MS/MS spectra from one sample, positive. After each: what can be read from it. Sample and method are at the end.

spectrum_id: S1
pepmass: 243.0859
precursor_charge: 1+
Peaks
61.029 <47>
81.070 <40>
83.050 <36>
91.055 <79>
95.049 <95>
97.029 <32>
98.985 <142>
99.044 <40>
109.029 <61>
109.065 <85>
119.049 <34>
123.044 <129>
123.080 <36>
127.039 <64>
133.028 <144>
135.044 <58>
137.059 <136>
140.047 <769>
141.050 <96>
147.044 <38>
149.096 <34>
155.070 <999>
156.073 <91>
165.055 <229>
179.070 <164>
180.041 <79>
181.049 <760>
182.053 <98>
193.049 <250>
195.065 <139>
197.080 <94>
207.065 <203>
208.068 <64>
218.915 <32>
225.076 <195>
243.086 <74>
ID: Ion C11H15O6+, likely [M+H]+ of C11H14O6; structure open. Likely class: Organooxygen compounds. Observed at 1.3 min.
Peaks: 61.029: C2H5O2+; 81.070: C6H9+; 91.055: C7H7+; 95.049: C6H7O+; 109.029: C6H5O2+; 109.065: C7H9O+; 123.044: C7H7O2+; 127.039: C6H7O3+; 133.028: C8H5O2+; 135.044: C8H7O2+; 137.059: C8H9O2+; 140.047: C7H8O3+•; 155.070: C8H11O3+ (loss of C3H4O3); 165.055: C9H9O3+ (loss of C2H6O3); 179.070: C10H11O3+ (loss of CH2O2 + H2O); 181.049: C9H9O4+ (loss of C2H6O2); 193.049: C10H9O4+ (loss of CH6O2); 195.065: C10H11O4+ (loss of CH4O2); 197.080: C10H13O4+ (loss of CH2O2); 207.065: C11H11O4+ (loss of 2 H2O); 225.076: C11H13O5+ (loss of H2O); 243.086: precursor
Structure candidates for C11H14O6 [M+H]+, most likely first: 2,3-dihydroxy-1-(4-hydroxy-3,5-dimethoxyphenyl)propan-1-one, COc1cc(C(=O)C(O)CO)cc(OC)c1O, p=48%; methyl 2-hydroxy-2-(4-hydroxy-3,5-dimethoxyphenyl)acetate, COC(=O)C(O)c1cc(OC)c(O)c(OC)c1, p=4%; other, p=48%

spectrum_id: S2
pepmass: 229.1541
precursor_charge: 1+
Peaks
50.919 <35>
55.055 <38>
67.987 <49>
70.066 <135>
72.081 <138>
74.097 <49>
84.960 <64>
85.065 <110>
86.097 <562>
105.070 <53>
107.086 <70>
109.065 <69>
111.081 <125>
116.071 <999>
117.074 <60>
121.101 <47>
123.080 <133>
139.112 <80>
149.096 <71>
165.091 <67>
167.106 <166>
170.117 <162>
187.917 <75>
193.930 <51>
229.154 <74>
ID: Ion C11H21N2O3+, likely [M+H]+ of C11H20N2O3; structure open. Likely class: Carboxylic acids and derivatives. Observed at 1.3 min.
Peaks: 70.066: C4H8N+; 72.081: C4H10N+; 74.097: C4H12N+; 85.065: C5H9O+; 86.097: C5H12N+; 105.070: C8H9+; 107.086: C8H11+; 109.065: C7H9O+; 111.081: C7H11O+; 116.071: C5H10NO2+; 121.101: C9H13+; 123.080: C8H11O+; 139.112: C9H15O+ (loss of C2H6N2O2); 149.096: C10H13O+ (loss of CH8N2O2); 165.091: C10H13O2+ (loss of CH8N2O); 167.106: C10H15O2+ (loss of CH6N2O); 170.117: C9H16NO2+ (loss of C2H5NO); 229.154: precursor
Structure candidates for C11H20N2O3 [M+H]+, most likely first: Leucylproline, CC(C)CC(N)C(=O)N1CCCC1C(=O)O, p=15%; H-Ile-Pro-OH, CCC(C)C(N)C(=O)N1CCCC1C(=O)O, p=5%; other, p=80%

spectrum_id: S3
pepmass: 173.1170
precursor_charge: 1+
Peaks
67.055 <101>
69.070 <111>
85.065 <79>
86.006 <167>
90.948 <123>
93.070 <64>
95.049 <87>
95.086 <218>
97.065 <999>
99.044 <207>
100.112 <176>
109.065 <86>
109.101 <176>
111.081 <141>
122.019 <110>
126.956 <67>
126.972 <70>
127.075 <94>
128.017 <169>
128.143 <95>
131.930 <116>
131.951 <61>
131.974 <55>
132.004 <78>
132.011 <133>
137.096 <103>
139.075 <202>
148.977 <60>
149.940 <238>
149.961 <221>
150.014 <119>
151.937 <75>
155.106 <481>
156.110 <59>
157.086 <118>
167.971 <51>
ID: Ion C9H17O3+, likely [M+H]+ of C9H16O3; structure open. Observed at 1.3 min.
Peaks: 67.055: C5H7+; 69.070: C5H9+; 85.065: C5H9O+ (loss of C4H8O2); 93.070: C7H9+ (loss of C2H8O3); 95.049: C6H7O+ (loss of C3H10O2); 95.086: C7H11+ (loss of C2H6O3); 97.065: C6H9O+ (loss of C3H8O2); 99.044: C5H7O2+ (loss of C4H10O); 109.065: C7H9O+ (loss of C2H8O2); 109.101: C8H13+ (loss of CH2O2 + H2O); 111.081: C7H11O+ (loss of C2H6O2); 127.075: C7H11O2+ (loss of C2H6O); 137.096: C9H13O+ (loss of 2 H2O); 139.075: C8H11O2+ (loss of CH6O); 155.106: C9H15O2+ (loss of H2O); 157.086: C8H13O3+ (loss of CH4)

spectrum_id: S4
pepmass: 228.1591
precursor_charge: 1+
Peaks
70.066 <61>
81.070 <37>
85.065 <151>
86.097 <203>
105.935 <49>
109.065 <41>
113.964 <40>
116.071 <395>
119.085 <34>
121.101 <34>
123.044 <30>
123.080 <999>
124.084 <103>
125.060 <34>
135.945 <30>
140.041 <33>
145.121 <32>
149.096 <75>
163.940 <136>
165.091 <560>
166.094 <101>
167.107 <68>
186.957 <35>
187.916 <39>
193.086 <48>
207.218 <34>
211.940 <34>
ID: The ion is C12H22NO3+. Observed at 1.4 min.
Peaks: 85.065: C5H9O+; 109.065: C7H9O+; 123.080: C8H11O+; 149.096: C10H13O+ (loss of C2H9NO2); 165.091: C10H13O2+ (loss of C2H9NO); 167.107: C10H15O2+ (loss of C2H7NO)

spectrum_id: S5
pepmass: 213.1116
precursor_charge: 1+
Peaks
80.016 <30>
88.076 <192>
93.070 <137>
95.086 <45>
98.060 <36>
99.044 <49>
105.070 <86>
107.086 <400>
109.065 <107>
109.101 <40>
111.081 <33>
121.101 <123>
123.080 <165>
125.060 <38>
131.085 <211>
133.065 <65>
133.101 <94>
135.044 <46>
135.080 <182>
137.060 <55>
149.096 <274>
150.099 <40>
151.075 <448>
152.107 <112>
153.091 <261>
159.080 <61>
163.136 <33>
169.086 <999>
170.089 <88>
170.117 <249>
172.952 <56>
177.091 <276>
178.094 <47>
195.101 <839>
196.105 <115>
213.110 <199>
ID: Ion C11H17O4+, likely [M+H]+ of C11H16O4; structure open. Observed at 1.4 min.
Peaks: 93.070: C7H9+; 95.086: C7H11+; 99.044: C5H7O2+; 105.070: C8H9+; 107.086: C8H11+; 109.065: C7H9O+; 109.101: C8H13+; 121.101: C9H13+ (loss of C2H4O4); 123.080: C8H11O+ (loss of C3H6O3); 131.085: C10H11+ (loss of CH6O4); 133.065: C9H9O+ (loss of C2H8O3); 133.101: C10H13+ (loss of CH4O4); 135.044: C8H7O2+ (loss of C3H10O2); 135.080: C9H11O+ (loss of C2H6O3); 137.060: C8H9O2+ (loss of C3H8O2); 149.096: C10H13O+ (loss of CH2O2 + H2O); 151.075: C9H11O2+ (loss of C2H6O2); 153.091: C9H13O2+ (loss of C2H4O2); 159.080: C11H11O+ (loss of 3 H2O); 169.086: C9H13O3+ (loss of C2H4O); 177.091: C11H13O2+ (loss of 2 H2O); 195.101: C11H15O3+ (loss of H2O); 213.110: precursor
Structure candidates for C11H16O4 [M+H]+, most likely first: Piterrione D, CC(=O)CCC1=C(CC(C)O)C(=O)OC1, p=14%; 6,7-dihydroxy-2-propyl-2,4-octadien-4-olide, CCCC1=CC(=CC(O)C(C)O)OC1=O, p=4%; other, p=82%

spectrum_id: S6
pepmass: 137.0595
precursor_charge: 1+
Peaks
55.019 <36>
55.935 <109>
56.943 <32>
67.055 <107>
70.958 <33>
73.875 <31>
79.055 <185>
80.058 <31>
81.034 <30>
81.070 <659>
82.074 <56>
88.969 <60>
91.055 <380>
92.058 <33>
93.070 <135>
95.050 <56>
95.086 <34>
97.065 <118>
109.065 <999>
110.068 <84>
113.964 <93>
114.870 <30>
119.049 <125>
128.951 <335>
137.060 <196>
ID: The ion is C8H9O2+. Observed at 1.4 min.
Peaks: 67.055: C5H7+ (loss of C3H2O2); 79.055: C6H7+ (loss of C2H2O2); 81.070: C6H9+ (loss of C2O2); 91.055: C7H7+ (loss of CH2O2); 93.070: C7H9+ (loss of CO2); 95.050: C6H7O+ (loss of C2H2O); 109.065: C7H9O+ (loss of CO); 119.049: C8H7O+ (loss of H2O); 137.060: precursor

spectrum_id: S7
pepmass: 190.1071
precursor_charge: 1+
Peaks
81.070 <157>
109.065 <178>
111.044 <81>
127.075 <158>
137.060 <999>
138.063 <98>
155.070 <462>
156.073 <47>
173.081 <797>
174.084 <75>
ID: The ion is C8H16NO4+. Observed at 1.4 min.
Peaks: 81.070: C6H9+; 109.065: C7H9O+ (loss of CH7NO3); 111.044: C6H7O2+ (loss of C2H9NO2); 127.075: C7H11O2+ (loss of CH5NO2); 137.060: C8H9O2+ (loss of 2 H2O + NH3); 155.070: C8H11O3+ (loss of H2O + NH3); 173.081: C8H13O4+ (loss of NH3)

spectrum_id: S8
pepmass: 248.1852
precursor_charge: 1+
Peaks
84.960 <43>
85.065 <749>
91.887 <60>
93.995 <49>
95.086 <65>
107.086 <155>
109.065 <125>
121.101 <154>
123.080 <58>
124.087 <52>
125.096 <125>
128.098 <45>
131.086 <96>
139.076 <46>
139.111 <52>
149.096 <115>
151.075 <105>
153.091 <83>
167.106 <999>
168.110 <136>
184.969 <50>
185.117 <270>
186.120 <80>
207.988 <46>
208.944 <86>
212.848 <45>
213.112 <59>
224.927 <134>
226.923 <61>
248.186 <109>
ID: Ion C12H26NO4+, likely [M+NH4]+ of C12H22O4; structure open. Observed at 1.5 min.
Peaks: 85.065: C5H9O+; 95.086: C7H11+; 107.086: C8H11+; 109.065: C7H9O+; 121.101: C9H13+; 123.080: C8H11O+; 125.096: C8H13O+; 131.086: C10H11+; 139.111: C9H15O+; 149.096: C10H13O+ (loss of C2H13NO3); 153.091: C9H13O2+ (loss of C3H13NO2); 167.106: C10H15O2+ (loss of C2H11NO2); 185.117: C10H17O3+ (loss of C2H9NO); 248.186: precursor

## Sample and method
Organism or sample type: Homo sapiens
Instrument: Q Exactive
Study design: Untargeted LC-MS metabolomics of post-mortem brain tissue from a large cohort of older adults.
Sample: material: brain tissue
Project: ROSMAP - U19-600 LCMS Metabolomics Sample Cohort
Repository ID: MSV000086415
